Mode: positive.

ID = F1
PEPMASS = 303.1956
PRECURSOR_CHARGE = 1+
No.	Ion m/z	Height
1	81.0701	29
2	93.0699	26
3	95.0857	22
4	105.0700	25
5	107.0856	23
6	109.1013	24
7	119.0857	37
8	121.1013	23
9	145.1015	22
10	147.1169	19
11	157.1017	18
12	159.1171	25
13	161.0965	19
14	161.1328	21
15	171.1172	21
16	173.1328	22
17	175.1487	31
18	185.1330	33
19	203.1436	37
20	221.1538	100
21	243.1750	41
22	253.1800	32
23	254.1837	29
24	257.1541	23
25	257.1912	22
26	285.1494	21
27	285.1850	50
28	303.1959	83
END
Composition C19H27O3+; not identified further. Retention time: 577 s.
Peak assignments: 81.0701: C6H9+; 93.0699: C7H9+; 95.0857: C7H11+; 105.0700: C8H9+; 107.0856: C8H11+; 109.1013: C8H13+; 119.0857: C9H11+; 121.1013: C9H13+; 145.1015: C11H13+; 147.1169: C11H15+; 157.1017: C12H13+; 159.1171: C12H15+; 161.0965: C11H13O+; 161.1328: C12H17+; 171.1172: C13H15+; 173.1328: C13H17+; 175.1487: C13H19+; 185.1330: C14H17+; 203.1436: C14H19O+; 221.1538: C14H21O2+ loss of C5H6O; 243.1750: C17H23O+ loss of C2H4O2; 253.1800: C15H25O3+ loss of C4H2; 257.1541: C17H21O2+ loss of C2H6O; 257.1912: C18H25O+ loss of CH2O2; 285.1850: C19H25O2+ loss of H2O; 303.1959: C19H27O3+ (precursor)

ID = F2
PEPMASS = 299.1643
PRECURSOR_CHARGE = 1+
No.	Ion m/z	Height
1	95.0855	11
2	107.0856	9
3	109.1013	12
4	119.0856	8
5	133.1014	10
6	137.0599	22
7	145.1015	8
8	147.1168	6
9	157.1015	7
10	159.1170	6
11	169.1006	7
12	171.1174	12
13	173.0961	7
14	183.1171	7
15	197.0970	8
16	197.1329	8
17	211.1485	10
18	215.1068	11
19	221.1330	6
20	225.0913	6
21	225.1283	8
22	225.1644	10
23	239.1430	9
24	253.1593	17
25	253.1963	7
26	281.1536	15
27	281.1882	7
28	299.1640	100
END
Composition C19H23O3+; not identified further. Retention time: 573 s.
Peak assignments: 95.0855: C7H11+; 107.0856: C8H11+; 109.1013: C8H13+; 119.0856: C9H11+; 133.1014: C10H13+; 137.0599: C8H9O2+; 145.1015: C11H13+; 147.1168: C11H15+; 157.1015: C12H13+; 159.1170: C12H15+; 169.1006: C13H13+; 171.1174: C13H15+; 173.0961: C12H13O+; 183.1171: C14H15+; 197.0970: C14H13O+; 197.1329: C15H17+; 211.1485: C16H19+ loss of C3H4O3; 215.1068: C14H15O2+ loss of C5H8O; 221.1330: C17H17+ loss of C2H6O3; 225.0913: C15H13O2+ loss of C4H10O; 225.1283: C16H17O+ loss of C3H6O2; 225.1644: C17H21+ loss of C2H2O3; 239.1430: C17H19O+ loss of C2H4O2; 253.1593: C18H21O+ loss of CH2O2; 281.1536: C19H21O2+ loss of H2O; 299.1640: C19H23O3+ (precursor)

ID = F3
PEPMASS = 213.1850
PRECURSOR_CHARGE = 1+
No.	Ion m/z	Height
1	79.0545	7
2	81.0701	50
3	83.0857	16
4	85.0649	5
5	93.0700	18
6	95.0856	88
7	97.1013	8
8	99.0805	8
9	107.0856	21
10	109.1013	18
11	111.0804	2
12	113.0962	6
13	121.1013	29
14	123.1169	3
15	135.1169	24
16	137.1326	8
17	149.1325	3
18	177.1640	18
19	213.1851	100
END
Likely formula C13H24O2 ([M+H]+, ion C13H25O2+). Retention time: 573 s.
Peak assignments: 79.0545: C6H7+; 81.0701: C6H9+; 83.0857: C6H11+; 85.0649: C5H9O+; 93.0700: C7H9+; 95.0856: C7H11+; 97.1013: C7H13+; 99.0805: C6H11O+; 107.0856: C8H11+; 109.1013: C8H13+; 113.0962: C7H13O+; 135.1169: C10H15+ loss of C3H10O2; 137.1326: C10H17+ loss of C3H8O2; 177.1640: C13H21+ loss of 2 H2O; 213.1851: C13H25O2+ (precursor)

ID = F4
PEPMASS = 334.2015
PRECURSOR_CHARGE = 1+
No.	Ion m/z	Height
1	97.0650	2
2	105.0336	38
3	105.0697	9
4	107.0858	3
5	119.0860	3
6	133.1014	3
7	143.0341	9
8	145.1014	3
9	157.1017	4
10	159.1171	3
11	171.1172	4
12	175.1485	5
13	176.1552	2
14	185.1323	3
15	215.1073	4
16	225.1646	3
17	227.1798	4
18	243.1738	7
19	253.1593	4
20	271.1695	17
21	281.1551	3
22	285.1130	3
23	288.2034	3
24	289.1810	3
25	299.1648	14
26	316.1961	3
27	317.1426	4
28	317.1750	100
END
Likely formula C19H24O4 ([M+NH4]+, ion C19H28NO4+). Retention time: 573 s.
Peak assignments: 105.0336: C7H5O+; 105.0697: C8H9+; 143.0341: C6H7O4+; 157.1017: C12H13+; 171.1172: C13H15+; 175.1485: C13H19+; 227.1798: C17H23+; 243.1738: C17H23O+ loss of C2H5NO3; 253.1593: C18H21O+ loss of CH7NO3; 271.1695: C18H23O2+ loss of CH5NO2; 299.1648: C19H23O3+ loss of H2O + NH3; 317.1750: C19H25O4+ loss of NH3

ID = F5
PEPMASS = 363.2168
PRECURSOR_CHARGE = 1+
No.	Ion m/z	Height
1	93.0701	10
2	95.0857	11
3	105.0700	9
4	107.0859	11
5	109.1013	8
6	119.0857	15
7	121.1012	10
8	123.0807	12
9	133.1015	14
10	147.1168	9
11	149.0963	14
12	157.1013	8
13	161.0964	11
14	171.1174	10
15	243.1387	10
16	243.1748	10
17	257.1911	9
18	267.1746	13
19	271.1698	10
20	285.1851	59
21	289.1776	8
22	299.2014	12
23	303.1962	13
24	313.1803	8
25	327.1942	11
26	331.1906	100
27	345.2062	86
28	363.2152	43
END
Likely formula C21H30O5 ([M+H]+, ion C21H31O5+). Retention time: 578 s.
Peak assignments: 93.0701: C7H9+; 95.0857: C7H11+; 105.0700: C8H9+; 107.0859: C8H11+; 109.1013: C8H13+; 119.0857: C9H11+; 121.1012: C9H13+; 123.0807: C8H11O+; 133.1015: C10H13+; 147.1168: C11H15+; 149.0963: C10H13O+; 157.1013: C12H13+; 161.0964: C11H13O+; 171.1174: C13H15+; 243.1387: C16H19O2+; 243.1748: C17H23O+; 257.1911: C18H25O+; 267.1746: C19H23O+ loss of C2H8O4; 271.1698: C18H23O2+ loss of C3H8O3; 285.1851: C19H25O2+ loss of C2H6O3; 299.2014: C20H27O2+ loss of CH2O2 + H2O; 303.1962: C19H27O3+ loss of C2H4O2; 313.1803: C20H25O3+ loss of CH6O2; 331.1906: C20H27O4+ loss of CH4O; 345.2062: C21H29O4+ loss of H2O; 363.2152: C21H31O5+ (precursor)

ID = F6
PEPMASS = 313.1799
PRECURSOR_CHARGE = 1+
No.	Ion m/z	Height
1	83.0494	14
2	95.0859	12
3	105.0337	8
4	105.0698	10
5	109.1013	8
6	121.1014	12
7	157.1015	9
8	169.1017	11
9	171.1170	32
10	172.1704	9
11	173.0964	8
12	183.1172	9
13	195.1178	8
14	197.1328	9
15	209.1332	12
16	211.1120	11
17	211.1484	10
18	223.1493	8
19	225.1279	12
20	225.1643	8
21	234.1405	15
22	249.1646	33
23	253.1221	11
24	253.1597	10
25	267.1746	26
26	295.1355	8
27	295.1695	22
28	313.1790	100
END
Composition C20H25O3+; not identified further. Retention time: 574 s.
Peak assignments: 83.0494: C5H7O+; 95.0859: C7H11+; 105.0337: C7H5O+; 105.0698: C8H9+; 109.1013: C8H13+; 121.1014: C9H13+; 157.1015: C12H13+; 169.1017: C13H13+; 171.1170: C13H15+; 173.0964: C12H13O+; 183.1172: C14H15+; 195.1178: C15H15+; 197.1328: C15H17+; 209.1332: C16H17+; 211.1120: C15H15O+; 211.1484: C16H19+; 223.1493: C17H19+ loss of C3H6O3; 225.1279: C16H17O+ loss of C4H8O2; 225.1643: C17H21+ loss of C3H4O3; 234.1405: C18H18+•; 249.1646: C19H21+ loss of CH2O2 + H2O; 253.1221: C17H17O2+ loss of C3H8O; 253.1597: C18H21O+ loss of C2H4O2; 267.1746: C19H23O+ loss of CH2O2; 295.1695: C20H23O2+ loss of H2O; 313.1790: C20H25O3+ (precursor)

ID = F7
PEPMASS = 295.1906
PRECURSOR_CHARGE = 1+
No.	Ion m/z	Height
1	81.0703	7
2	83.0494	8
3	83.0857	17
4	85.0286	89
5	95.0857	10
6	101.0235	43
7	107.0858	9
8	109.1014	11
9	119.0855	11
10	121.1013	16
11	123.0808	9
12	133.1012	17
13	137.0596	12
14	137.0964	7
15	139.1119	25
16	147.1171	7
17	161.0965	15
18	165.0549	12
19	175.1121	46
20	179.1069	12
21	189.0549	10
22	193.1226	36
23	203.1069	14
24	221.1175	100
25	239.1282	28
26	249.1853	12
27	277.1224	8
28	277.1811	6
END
Likely formula C17H26O4 ([M+H]+, ion C17H27O4+). Retention time: 579 s.
Peak assignments: 81.0703: C6H9+; 83.0494: C5H7O+; 83.0857: C6H11+; 85.0286: C4H5O2+; 95.0857: C7H11+; 101.0235: C4H5O3+; 107.0858: C8H11+; 109.1014: C8H13+; 119.0855: C9H11+; 121.1013: C9H13+; 123.0808: C8H11O+; 133.1012: C10H13+; 137.0596: C8H9O2+; 137.0964: C9H13O+; 139.1119: C9H15O+; 147.1171: C11H15+; 161.0965: C11H13O+; 165.0549: C9H9O3+; 175.1121: C12H15O+; 179.1069: C11H15O2+; 193.1226: C12H17O2+; 221.1175: C13H17O3+ loss of C4H10O; 239.1282: C13H19O4+ loss of C4H8; 249.1853: C16H25O2+ loss of CH2O2; 277.1811: C17H25O3+ loss of H2O

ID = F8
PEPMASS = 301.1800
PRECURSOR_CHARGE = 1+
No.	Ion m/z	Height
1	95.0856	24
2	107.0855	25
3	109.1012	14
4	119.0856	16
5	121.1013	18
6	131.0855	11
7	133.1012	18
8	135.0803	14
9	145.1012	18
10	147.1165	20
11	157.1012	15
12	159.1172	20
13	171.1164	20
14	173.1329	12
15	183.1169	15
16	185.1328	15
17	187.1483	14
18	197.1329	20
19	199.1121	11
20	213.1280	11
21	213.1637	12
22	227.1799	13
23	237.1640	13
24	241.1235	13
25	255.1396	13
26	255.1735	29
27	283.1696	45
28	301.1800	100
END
Composition C19H25O3+; not identified further. Retention time: 569 s.
Peak assignments: 95.0856: C7H11+; 107.0855: C8H11+; 109.1012: C8H13+; 119.0856: C9H11+; 121.1013: C9H13+; 131.0855: C10H11+; 133.1012: C10H13+; 135.0803: C9H11O+; 145.1012: C11H13+; 147.1165: C11H15+; 157.1012: C12H13+; 159.1172: C12H15+; 171.1164: C13H15+; 173.1329: C13H17+; 183.1169: C14H15+; 185.1328: C14H17+; 187.1483: C14H19+; 197.1329: C15H17+; 199.1121: C14H15O+; 213.1280: C15H17O+ loss of C4H8O2; 213.1637: C16H21+ loss of C3H4O3; 227.1799: C17H23+ loss of C2H2O3; 237.1640: C18H21+ loss of CH2O2 + H2O; 241.1235: C16H17O2+ loss of C3H8O; 283.1696: C19H23O2+ loss of H2O; 301.1800: C19H25O3+ (precursor)

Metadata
Source given for the study: environmental samples
MS platform: Q Exactive
Preparation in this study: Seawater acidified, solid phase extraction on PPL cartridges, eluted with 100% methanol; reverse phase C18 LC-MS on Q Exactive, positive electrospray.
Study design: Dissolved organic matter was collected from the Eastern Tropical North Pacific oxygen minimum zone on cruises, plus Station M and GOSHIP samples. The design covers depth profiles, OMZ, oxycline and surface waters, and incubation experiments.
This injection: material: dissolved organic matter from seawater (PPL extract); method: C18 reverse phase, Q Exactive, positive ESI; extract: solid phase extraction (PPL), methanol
Study: Lab ETNP 2017 and 2018
Keywords: DOM, marine metabolomes
